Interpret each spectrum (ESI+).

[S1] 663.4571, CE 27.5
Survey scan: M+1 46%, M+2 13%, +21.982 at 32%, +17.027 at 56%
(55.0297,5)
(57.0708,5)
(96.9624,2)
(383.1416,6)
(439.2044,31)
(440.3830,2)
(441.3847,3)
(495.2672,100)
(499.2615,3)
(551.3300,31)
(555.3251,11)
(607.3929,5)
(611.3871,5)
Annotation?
[M+H]+ of Tris(2,4-di-tert-butylphenyl)phosphate (C42H63O4P); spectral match. CC(C)(C)c1ccc(OP(=O)(Oc2ccc(C(C)(C)C)cc2C(C)(C)C)Oc2ccc(C(C)(C)C)cc2C(C)(C)C)c(C(C)(C)C)c1. Class: Organic acids and derivatives > Organic phosphoric acids and derivatives. Elutes at 14.8 min.
Annotated peaks: 383.1416 = C22H24O4P+; 439.2044 = C26H32O4P+; 495.2672 = C30H40O4P+; 551.3300 = C34H48O4P+; 607.3929 = C38H56O4P+ (C4H8 lost)

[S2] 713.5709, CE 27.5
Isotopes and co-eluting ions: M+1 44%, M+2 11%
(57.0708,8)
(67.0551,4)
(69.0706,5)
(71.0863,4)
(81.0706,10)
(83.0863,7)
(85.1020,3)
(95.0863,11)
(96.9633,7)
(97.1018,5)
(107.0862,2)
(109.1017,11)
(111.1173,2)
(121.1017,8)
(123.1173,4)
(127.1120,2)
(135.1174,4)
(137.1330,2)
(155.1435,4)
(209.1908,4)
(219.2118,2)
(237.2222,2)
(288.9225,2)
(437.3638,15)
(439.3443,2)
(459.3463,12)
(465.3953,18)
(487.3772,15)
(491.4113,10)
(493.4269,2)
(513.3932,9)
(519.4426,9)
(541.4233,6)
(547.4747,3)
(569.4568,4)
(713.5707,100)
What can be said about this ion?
Best ion formula, uncertain: C43H78NaO6+. Elutes at 14.8 min.
Annotated peaks: 57.0708 = C4H9+; 67.0551 = C5H7+; 69.0706 = C5H9+; 71.0863 = C5H11+; 81.0706 = C6H9+; 83.0863 = C6H11+; 85.1020 = C6H13+; 95.0863 = C7H11+; 97.1018 = C7H13+; 107.0862 = C8H11+; 109.1017 = C8H13+; 111.1173 = C8H15+; 127.1120 = C8H15O+; 155.1435 = C10H19O+; 209.1908 = C14H25O+; 219.2118 = C16H27+; 237.2222 = C16H29O+; 439.3443 = C26H47O5+; 459.3463 = C27H48NaO4+; 487.3772 = C29H52NaO4+; 513.3932 = C31H54NaO4+; 547.4747 = C35H63O4+; 569.4568 = C35H62NaO4+; 713.5707 = precursor

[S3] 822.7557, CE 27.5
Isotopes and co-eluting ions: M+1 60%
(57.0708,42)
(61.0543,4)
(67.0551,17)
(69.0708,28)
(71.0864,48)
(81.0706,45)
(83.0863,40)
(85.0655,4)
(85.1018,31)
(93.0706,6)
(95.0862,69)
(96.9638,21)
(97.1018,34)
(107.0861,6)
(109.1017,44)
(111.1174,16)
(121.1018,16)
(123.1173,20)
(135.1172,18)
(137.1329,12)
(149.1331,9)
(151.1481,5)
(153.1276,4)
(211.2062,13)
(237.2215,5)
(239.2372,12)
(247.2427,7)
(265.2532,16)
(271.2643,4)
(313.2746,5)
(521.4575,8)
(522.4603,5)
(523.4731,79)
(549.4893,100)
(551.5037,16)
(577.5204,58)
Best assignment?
[M+NH4]+ of TG 48:1, C51H96O6 (rule-based lipid annotation). Elutes at 14.8 min.
Annotated peaks: 57.0708 = C4H9+; 67.0551 = C5H7+; 69.0708 = C5H9+; 71.0864 = C5H11+; 81.0706 = C6H9+; 83.0863 = C6H11+; 85.0655 = C5H9O+; 85.1018 = C6H13+; 93.0706 = C7H9+; 95.0862 = C7H11+; 97.1018 = C7H13+; 107.0861 = C8H11+; 109.1017 = C8H13+; 111.1174 = C8H15+; 151.1481 = C11H19+; 153.1276 = C10H17O+; 211.2062 = C14H27O+; 247.2427 = C18H31+; 265.2532 = C18H33O+; 313.2746 = C19H37O3+; 521.4575 = C33H61O4+; 523.4731 = C33H63O4+; 549.4893 = C35H65O4+; 577.5204 = C37H69O4+

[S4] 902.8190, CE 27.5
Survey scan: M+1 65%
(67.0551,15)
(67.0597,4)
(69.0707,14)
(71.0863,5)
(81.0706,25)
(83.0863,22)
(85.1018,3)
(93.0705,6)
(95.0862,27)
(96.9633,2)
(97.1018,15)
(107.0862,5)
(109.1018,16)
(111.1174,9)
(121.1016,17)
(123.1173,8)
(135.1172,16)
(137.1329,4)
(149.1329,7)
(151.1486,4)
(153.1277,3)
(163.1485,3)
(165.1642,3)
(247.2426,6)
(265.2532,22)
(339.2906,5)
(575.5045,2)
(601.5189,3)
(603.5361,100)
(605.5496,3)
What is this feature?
triacylglycerol; TG 54:3; C57H104O6; [M+NH4]+. Elutes at 14.8 min.
Annotated peaks: 67.0551 = C5H7+; 69.0707 = C5H9+; 71.0863 = C5H11+; 81.0706 = C6H9+; 83.0863 = C6H11+; 93.0705 = C7H9+; 95.0862 = C7H11+; 97.1018 = C7H13+; 107.0862 = C8H11+; 109.1018 = C8H13+; 111.1174 = C8H15+; 247.2426 = C18H31+; 265.2532 = C18H33O+; 339.2906 = C21H39O3+; 603.5361 = C39H71O4+

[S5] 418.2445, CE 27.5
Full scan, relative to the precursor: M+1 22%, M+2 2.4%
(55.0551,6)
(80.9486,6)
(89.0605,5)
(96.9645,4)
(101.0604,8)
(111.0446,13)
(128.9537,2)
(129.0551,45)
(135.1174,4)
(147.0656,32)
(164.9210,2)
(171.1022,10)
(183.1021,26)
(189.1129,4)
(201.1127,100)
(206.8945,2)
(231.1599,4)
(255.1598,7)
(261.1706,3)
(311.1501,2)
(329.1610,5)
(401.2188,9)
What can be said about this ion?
Ion formula C20H36NO8+; adduct and structure open. Estimated probability 1.00. Elutes at 14.8 min.
Annotated peaks: 55.0551 = C4H7+; 89.0605 = C4H9O2+; 101.0604 = C5H9O2+; 111.0446 = C6H7O2+; 129.0551 = C6H9O3+; 147.0656 = C6H11O4+; 171.1022 = C9H15O3+; 183.1021 = C10H15O3+; 201.1127 = C10H17O4+; 231.1599 = C12H23O4+; 255.1598 = C14H23O4+; 329.1610 = C16H25O7+ (C4H11NO lost); 401.2188 = C20H33O8+ (NH3 lost)

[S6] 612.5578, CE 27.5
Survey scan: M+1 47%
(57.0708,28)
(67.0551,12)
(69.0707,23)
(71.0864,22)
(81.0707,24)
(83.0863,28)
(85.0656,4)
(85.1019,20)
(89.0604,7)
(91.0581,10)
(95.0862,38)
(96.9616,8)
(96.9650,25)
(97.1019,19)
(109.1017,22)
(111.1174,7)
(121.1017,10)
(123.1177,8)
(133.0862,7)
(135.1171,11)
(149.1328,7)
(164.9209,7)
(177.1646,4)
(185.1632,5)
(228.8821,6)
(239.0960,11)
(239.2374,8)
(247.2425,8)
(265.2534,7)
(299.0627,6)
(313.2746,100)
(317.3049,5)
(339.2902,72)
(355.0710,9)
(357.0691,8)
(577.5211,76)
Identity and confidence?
[M+NH4]+ of DG 16:0_18:1, C37H70O5 (rule-based lipid annotation). Elutes at 14.9 min.
Annotated peaks: 57.0708 = C4H9+; 67.0551 = C5H7+; 69.0707 = C5H9+; 71.0864 = C5H11+; 81.0707 = C6H9+; 83.0863 = C6H11+; 85.0656 = C5H9O+; 85.1019 = C6H13+; 95.0862 = C7H11+; 97.1019 = C7H13+; 109.1017 = C8H13+; 111.1174 = C8H15+; 177.1646 = C13H21+; 239.2374 = C16H31O+; 247.2425 = C18H31+; 265.2534 = C18H33O+; 313.2746 = C19H37O3+; 339.2902 = C21H39O3+; 577.5211 = C37H69O4+ (H2O + NH3 lost)

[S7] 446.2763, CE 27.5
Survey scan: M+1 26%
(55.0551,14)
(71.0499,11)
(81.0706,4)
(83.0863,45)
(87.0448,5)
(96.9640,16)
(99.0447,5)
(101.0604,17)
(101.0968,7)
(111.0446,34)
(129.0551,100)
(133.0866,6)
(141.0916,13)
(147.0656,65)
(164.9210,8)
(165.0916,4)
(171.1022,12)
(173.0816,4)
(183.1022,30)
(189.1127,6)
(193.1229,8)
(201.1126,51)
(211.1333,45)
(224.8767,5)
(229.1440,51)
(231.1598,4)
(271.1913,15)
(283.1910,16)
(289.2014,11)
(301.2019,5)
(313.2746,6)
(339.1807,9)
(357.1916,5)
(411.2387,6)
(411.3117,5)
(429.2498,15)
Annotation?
Likely formula C22H36O8 ([M+NH4]+, ion C22H40NO8+). Estimated probability 0.92. Elutes at 14.9 min.
Annotated peaks: 55.0551 = C4H7+; 71.0499 = C4H7O+; 81.0706 = C6H9+; 83.0863 = C6H11+; 87.0448 = C4H7O2+; 99.0447 = C5H7O2+; 101.0604 = C5H9O2+; 101.0968 = C6H13O+; 111.0446 = C6H7O2+; 129.0551 = C6H9O3+; 133.0866 = C6H13O3+; 141.0916 = C8H13O2+; 147.0656 = C6H11O4+; 171.1022 = C9H15O3+; 173.0816 = C8H13O4+; 183.1022 = C10H15O3+; 189.1127 = C9H17O4+; 193.1229 = C12H17O2+; 201.1126 = C10H17O4+; 211.1333 = C12H19O3+; 229.1440 = C12H21O4+; 231.1598 = C12H23O4+; 271.1913 = C15H27O4+; 283.1910 = C16H27O4+; 301.2019 = C16H29O5+; 313.2746 = C19H37O3+; 357.1916 = C18H29O7+ (C4H11NO lost); 411.2387 = C22H35O7+ (H2O + NH3 lost); 429.2498 = C22H37O8+ (NH3 lost)
Ranked candidates for C22H36O8 [M+NH4]+: O=C1CCCCC(=O)OCCCCOC(=O)CCCCC(=O)OCCCCCCO1 (in silico) 9%; CC1(C)COC(=O)CCCCC(=O)OCC(C)(C)COC(=O)CCCCC(=O)OC1 4%; O=C1CCCCCCC(=O)OCCCCOC(=O)CCCCC(=O)OCCCCO1 (in silico) 3%; none of these 84%

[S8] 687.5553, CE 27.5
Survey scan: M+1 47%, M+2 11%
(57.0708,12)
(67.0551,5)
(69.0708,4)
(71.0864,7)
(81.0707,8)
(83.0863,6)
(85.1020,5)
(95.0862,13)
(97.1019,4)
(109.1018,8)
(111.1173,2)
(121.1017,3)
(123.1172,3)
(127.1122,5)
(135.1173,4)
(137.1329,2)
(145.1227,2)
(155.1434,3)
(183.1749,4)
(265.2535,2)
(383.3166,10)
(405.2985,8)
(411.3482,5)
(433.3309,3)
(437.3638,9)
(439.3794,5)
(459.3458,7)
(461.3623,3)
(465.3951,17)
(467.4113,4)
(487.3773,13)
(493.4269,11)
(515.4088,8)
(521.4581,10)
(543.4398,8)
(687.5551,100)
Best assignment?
Likely formula C41H76O6 ([M+Na]+, ion C41H76NaO6+). Class: Glycerolipids. Estimated probability 0.98. Elutes at 14.9 min.
Annotated peaks: 57.0708 = C4H9+; 67.0551 = C5H7+; 69.0708 = C5H9+; 71.0864 = C5H11+; 81.0707 = C6H9+; 83.0863 = C6H11+; 85.1020 = C6H13+; 95.0862 = C7H11+; 97.1019 = C7H13+; 109.1018 = C8H13+; 111.1173 = C8H15+; 127.1122 = C8H15O+; 145.1227 = C8H17O2+; 155.1434 = C10H19O+; 183.1749 = C12H23O+; 265.2535 = C18H33O+; 405.2985 = C23H42NaO4+; 411.3482 = C25H47O4+; 433.3309 = C25H46NaO4+; 459.3458 = C27H48NaO4+; 461.3623 = C27H50NaO4+; 487.3773 = C29H52NaO4+; 515.4088 = C31H56NaO4+; 543.4398 = C33H60NaO4+; 687.5551 = precursor

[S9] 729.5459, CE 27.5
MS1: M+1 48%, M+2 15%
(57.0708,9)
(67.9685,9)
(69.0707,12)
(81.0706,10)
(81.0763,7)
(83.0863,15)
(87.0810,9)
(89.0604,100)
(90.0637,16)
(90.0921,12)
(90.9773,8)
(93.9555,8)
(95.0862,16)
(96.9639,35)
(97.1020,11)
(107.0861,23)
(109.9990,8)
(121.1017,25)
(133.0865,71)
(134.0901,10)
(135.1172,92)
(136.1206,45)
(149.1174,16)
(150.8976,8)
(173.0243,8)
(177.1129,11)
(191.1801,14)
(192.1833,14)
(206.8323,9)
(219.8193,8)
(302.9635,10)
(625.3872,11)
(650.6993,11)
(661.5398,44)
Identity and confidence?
Best ion formula, uncertain: C43H78KO6+. Elutes at 14.9 min.
Annotated peaks: 57.0708 = C4H9+; 69.0707 = C5H9+; 81.0706 = C6H9+; 83.0863 = C6H11+; 87.0810 = C5H11O+; 95.0862 = C7H11+; 97.1020 = C7H13+; 107.0861 = C8H11+; 191.1801 = C14H23+

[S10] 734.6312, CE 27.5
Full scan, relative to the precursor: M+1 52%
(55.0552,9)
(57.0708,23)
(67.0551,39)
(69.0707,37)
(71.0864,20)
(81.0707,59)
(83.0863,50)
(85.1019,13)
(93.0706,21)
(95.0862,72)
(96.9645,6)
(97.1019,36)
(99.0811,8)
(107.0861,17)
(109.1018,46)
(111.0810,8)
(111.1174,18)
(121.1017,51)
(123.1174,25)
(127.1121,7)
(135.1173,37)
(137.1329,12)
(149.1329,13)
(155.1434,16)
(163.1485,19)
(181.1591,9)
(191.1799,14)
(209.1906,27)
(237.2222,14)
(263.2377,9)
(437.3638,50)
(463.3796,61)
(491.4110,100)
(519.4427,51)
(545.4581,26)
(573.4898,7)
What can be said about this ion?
Lipid: TG 42:3 (C45H80O6, [M+NH4]+). Elutes at 14.9 min.
Annotated peaks: 55.0552 = C4H7+; 57.0708 = C4H9+; 67.0551 = C5H7+; 69.0707 = C5H9+; 71.0864 = C5H11+; 81.0707 = C6H9+; 83.0863 = C6H11+; 85.1019 = C6H13+; 93.0706 = C7H9+; 95.0862 = C7H11+; 97.1019 = C7H13+; 99.0811 = C6H11O+; 107.0861 = C8H11+; 109.1018 = C8H13+; 111.0810 = C7H11O+; 111.1174 = C8H15+; 127.1121 = C8H15O+; 155.1434 = C10H19O+; 163.1485 = C12H19+; 181.1591 = C12H21O+; 191.1799 = C14H23+; 209.1906 = C14H25O+; 237.2222 = C16H29O+; 263.2377 = C18H31O+; 437.3638 = C27H49O4+; 463.3796 = C29H51O4+; 491.4110 = C31H55O4+; 519.4427 = C33H59O4+; 545.4581 = C35H61O4+; 573.4898 = C37H65O4+

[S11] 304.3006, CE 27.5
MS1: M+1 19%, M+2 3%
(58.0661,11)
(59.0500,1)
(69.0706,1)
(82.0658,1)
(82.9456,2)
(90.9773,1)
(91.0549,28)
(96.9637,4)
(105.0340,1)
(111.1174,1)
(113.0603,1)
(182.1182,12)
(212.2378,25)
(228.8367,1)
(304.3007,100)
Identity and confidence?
Benzododecinium, CCCCCCCCCCCC[N+](C)(C)Cc1ccccc1 or a close isomer (C21H38N, [M]+). Class: Benzene and substituted derivatives. Estimated probability 0.99. Elutes at 14.9 min.
Annotated peaks: 58.0661 = C3H8N+; 91.0549 = C7H7+; 111.1174 = C8H15+; 212.2378 = C14H30N+ (C7H8 lost); 304.3007 = precursor
Ranked candidates for C21H38N [M]+: Benzododecinium, CCCCCCCCCCCC[N+](C)(C)Cc1ccccc1 99%; none of these 1%

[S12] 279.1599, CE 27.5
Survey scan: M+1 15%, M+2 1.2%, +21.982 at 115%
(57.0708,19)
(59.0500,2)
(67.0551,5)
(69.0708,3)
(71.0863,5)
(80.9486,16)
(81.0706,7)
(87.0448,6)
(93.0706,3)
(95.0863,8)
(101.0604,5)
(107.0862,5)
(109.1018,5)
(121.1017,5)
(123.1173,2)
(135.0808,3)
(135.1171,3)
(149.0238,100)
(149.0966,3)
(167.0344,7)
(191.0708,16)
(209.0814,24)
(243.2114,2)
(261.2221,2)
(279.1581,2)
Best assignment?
Likely formula C16H22O4 ([M+H]+, ion C16H23O4+). Class: Benzene and substituted derivatives. Estimated probability 0.96. Elutes at 14.9 min.
Annotated peaks: 57.0708 = C4H9+; 67.0551 = C5H7+; 71.0863 = C5H11+; 81.0706 = C6H9+; 87.0448 = C4H7O2+; 95.0863 = C7H11+; 101.0604 = C5H9O2+; 107.0862 = C8H11+; 109.1018 = C8H13+; 149.0238 = C8H5O3+; 167.0344 = C8H7O4+; 191.0708 = C11H11O3+ (C5H12O lost); 209.0814 = C11H13O4+ (C5H10 lost); 279.1581 = precursor
Ranked candidates for C16H22O4 [M+H]+: 2-O-pentan-2-yl 1-O-propyl benzene-1,2-dicarboxylate, CCCOC(=O)c1ccccc1C(=O)OC(C)CCC 6%; Dibutyl phthalate, CCCCOC(=O)c1ccccc1C(=O)OCCCC 4%; Diisobutyl phthalate, CC(C)COC(=O)c1ccccc1C(=O)OCC(C)C 3%; none of these 87%

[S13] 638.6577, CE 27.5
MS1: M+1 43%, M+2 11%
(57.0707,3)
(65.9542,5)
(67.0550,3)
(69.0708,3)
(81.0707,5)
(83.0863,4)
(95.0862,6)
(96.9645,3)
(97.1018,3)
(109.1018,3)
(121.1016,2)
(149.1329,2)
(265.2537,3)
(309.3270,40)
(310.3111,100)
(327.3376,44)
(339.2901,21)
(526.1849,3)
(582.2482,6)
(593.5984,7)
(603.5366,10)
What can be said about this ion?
Unknown. Elutes at 14.9 min.

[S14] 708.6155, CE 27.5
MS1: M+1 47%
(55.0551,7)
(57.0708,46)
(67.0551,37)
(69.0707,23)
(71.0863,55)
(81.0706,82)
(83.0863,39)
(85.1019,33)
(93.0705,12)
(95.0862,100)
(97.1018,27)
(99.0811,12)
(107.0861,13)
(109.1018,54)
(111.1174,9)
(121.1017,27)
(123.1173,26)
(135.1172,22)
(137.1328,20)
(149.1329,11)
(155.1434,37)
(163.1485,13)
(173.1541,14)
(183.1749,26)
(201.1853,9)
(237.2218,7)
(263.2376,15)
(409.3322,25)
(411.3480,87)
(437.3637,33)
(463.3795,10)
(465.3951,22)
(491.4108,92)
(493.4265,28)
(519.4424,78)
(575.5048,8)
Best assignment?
Lipid: TG 40:2 (C43H78O6, [M+NH4]+). Elutes at 15.0 min.
Annotated peaks: 55.0551 = C4H7+; 57.0708 = C4H9+; 67.0551 = C5H7+; 69.0707 = C5H9+; 71.0863 = C5H11+; 81.0706 = C6H9+; 83.0863 = C6H11+; 85.1019 = C6H13+; 93.0705 = C7H9+; 95.0862 = C7H11+; 97.1018 = C7H13+; 99.0811 = C6H11O+; 107.0861 = C8H11+; 109.1018 = C8H13+; 111.1174 = C8H15+; 155.1434 = C10H19O+; 163.1485 = C12H19+; 173.1541 = C10H21O2+; 183.1749 = C12H23O+; 201.1853 = C12H25O2+; 237.2218 = C16H29O+; 263.2376 = C18H31O+; 409.3322 = C25H45O4+; 411.3480 = C25H47O4+; 437.3637 = C27H49O4+; 463.3795 = C29H51O4+; 465.3951 = C29H53O4+; 491.4108 = C31H55O4+; 493.4265 = C31H57O4+; 519.4424 = C33H59O4+; 575.5048 = C37H67O4+

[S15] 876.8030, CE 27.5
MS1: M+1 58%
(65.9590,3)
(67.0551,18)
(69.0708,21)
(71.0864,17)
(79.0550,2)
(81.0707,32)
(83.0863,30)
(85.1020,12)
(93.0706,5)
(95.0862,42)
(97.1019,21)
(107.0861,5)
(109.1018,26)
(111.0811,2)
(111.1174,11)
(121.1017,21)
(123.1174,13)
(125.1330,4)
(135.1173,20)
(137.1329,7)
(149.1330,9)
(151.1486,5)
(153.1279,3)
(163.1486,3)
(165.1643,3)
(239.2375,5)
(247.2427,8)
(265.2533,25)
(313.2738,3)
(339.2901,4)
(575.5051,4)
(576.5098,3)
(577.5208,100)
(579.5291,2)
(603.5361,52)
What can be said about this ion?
Level 3: TG 52:2 | C55H102O6 | [M+NH4]+. Elutes at 15.0 min.
Annotated peaks: 67.0551 = C5H7+; 69.0708 = C5H9+; 71.0864 = C5H11+; 81.0707 = C6H9+; 83.0863 = C6H11+; 85.1020 = C6H13+; 93.0706 = C7H9+; 95.0862 = C7H11+; 97.1019 = C7H13+; 107.0861 = C8H11+; 109.1018 = C8H13+; 111.1174 = C8H15+; 125.1330 = C9H17+; 151.1486 = C11H19+; 239.2375 = C16H31O+; 247.2427 = C18H31+; 265.2533 = C18H33O+; 339.2901 = C21H39O3+; 575.5051 = C37H67O4+; 577.5208 = C37H69O4+; 603.5361 = C39H71O4+

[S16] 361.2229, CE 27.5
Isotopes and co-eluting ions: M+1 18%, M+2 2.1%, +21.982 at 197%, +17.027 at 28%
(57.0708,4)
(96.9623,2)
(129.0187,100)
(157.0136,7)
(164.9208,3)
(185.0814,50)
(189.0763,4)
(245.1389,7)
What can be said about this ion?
Neutral formula C18H32O7 ([M+H]+); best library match Tributyl citrate, SMILES CCCCOC(=O)CC(O)(CC(=O)OCCCC)C(=O)OCCCC. Elutes at 15.0 min.
Annotated peaks: 57.0708 = C4H9+ (*CCCC); 129.0187 = C5H5O4+; 157.0136 = C6H5O5+; 185.0814 = C9H13O4+

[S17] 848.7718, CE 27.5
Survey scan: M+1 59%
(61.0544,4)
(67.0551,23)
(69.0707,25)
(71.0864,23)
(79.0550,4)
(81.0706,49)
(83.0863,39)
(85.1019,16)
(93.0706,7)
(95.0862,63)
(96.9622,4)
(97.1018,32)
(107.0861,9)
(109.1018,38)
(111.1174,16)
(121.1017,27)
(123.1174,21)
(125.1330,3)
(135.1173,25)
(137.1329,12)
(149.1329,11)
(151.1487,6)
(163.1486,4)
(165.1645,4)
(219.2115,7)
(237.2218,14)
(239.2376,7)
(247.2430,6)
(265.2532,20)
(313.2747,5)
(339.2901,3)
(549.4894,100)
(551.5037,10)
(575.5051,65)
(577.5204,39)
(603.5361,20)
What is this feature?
[M+NH4]+ of TG 50:2, C53H98O6 (rule-based lipid annotation). Elutes at 15.0 min.
Annotated peaks: 67.0551 = C5H7+; 69.0707 = C5H9+; 71.0864 = C5H11+; 81.0706 = C6H9+; 83.0863 = C6H11+; 85.1019 = C6H13+; 93.0706 = C7H9+; 95.0862 = C7H11+; 97.1018 = C7H13+; 107.0861 = C8H11+; 109.1018 = C8H13+; 111.1174 = C8H15+; 151.1487 = C11H19+; 219.2115 = C16H27+; 237.2218 = C16H29O+; 239.2376 = C16H31O+; 247.2430 = C18H31+; 265.2532 = C18H33O+; 313.2747 = C19H37O3+; 549.4894 = C35H65O4+; 575.5051 = C37H67O4+; 577.5204 = C37H69O4+; 603.5361 = C39H71O4+

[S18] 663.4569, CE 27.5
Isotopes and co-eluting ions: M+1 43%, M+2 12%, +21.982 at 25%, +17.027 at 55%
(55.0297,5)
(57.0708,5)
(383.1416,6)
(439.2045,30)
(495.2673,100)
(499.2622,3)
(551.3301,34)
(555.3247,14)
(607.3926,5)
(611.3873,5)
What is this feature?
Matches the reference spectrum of Tris(2,4-di-tert-butylphenyl)phosphate. Formula C42H63O4P, ion [M+H]+, structure CC(C)(C)c1ccc(OP(=O)(Oc2ccc(C(C)(C)C)cc2C(C)(C)C)Oc2ccc(C(C)(C)C)cc2C(C)(C)C)c(C(C)(C)C)c1. Compound class: Organic acids and derivatives / Organic phosphoric acids and derivatives. Elutes at 15.0 min.
Annotated peaks: 383.1416 = C22H24O4P+; 439.2045 = C26H32O4P+; 495.2673 = C30H40O4P+; 551.3301 = C34H48O4P+; 607.3926 = C38H56O4P+ (C4H8 lost)

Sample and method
Organism: Homo sapiens
Mass spectrometer: Thermo Q Exactive Orbitrap
Sample metadata: clinical group: healthy; material: adipose tissue; extract: hexane phase (neutral lipids); chromatography: Reversed phase; Thermo Accucore C18 (150 x 2.1mm,2.6um); extraction phase: HEX
Project: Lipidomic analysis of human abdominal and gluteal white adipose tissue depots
